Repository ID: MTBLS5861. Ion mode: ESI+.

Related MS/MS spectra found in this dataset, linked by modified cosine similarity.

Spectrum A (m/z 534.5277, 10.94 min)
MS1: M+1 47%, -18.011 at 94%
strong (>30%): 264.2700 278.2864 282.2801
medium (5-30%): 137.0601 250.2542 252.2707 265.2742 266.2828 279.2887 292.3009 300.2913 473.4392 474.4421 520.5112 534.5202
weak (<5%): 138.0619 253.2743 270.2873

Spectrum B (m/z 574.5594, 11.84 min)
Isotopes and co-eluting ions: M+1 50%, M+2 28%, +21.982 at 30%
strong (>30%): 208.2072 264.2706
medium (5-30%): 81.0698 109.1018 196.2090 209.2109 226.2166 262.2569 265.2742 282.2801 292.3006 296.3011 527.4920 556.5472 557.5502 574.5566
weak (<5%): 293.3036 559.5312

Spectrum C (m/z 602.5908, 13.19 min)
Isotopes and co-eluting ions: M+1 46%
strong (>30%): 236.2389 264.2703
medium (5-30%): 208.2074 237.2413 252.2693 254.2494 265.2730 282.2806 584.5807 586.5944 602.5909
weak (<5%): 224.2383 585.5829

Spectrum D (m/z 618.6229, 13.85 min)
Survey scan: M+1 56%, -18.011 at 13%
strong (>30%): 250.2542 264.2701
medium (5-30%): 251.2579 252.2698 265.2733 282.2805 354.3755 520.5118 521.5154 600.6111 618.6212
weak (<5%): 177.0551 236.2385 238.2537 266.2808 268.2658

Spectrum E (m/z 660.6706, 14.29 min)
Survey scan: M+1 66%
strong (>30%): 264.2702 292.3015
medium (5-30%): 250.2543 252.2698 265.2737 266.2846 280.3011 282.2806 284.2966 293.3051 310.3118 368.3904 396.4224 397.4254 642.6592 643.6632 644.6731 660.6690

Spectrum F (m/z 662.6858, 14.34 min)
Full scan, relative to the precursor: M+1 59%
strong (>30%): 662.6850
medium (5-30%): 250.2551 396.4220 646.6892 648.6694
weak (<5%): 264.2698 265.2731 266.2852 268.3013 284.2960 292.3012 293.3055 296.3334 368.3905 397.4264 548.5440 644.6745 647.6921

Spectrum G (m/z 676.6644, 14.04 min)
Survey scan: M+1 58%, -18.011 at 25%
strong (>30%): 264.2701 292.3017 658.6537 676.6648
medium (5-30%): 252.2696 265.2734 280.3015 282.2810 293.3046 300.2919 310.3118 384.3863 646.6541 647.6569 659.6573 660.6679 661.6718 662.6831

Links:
D to E: +42.0477, +C3H6
E to G: +15.9938, +O
E to F: +2.0152, +H2
C to D: +16.0321, +CH4
A to D: +84.0952, +C6H12
B to C: +28.0314, +C2H4

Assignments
E: Peaks explained: 396.4224 C26H54NO+, 292.3015 C20H38N+, 282.2806 C18H36NO+, 264.2702 C18H34N+. ceramide; Cer 44:1;O2; C44H87NO3; [M+H-H2O]+.
D: Fragments: 264.2701 C18H34N+, 250.2542 C17H32N+. [M+H-H2O]+ of Cer 41:1;O2, C41H81NO3 (rule-based lipid annotation). Only the total of carbons and double bonds is known.
G: Peaks explained: 658.6537 C44H84NO2+, 292.3017 C20H38N+, 280.3015 C19H38N+, 264.2701 C18H34N+. Lipid: Cer 44:2;O2 (C44H85NO3, [M+H]+). Sum composition; the individual chains are not resolved.
F: Fragment formulas: 648.6694 C43H86NO2+, 396.4220 C26H54NO+, 250.2551 C17H32N+. Best ion formula, uncertain: C44H88NO2+. Confidence 0.77.
C: Fragments are those of a ceramide. Mass fits Cer 40:2;O2, C40H77NO3, as [M+H-H2O]+. Sum composition; the individual chains are not resolved.
A: Main product ions: 282.2801 C18H36NO+, 278.2864 C19H36N+, 264.2700 C18H34N+. Cer 35:1;O2, C35H69NO3, [M+H-H2O]+; ceramide by its class-specific fragments.
B: Level 3: Cer 38:2;O2 | C38H73NO3 | [M+H-H2O]+.
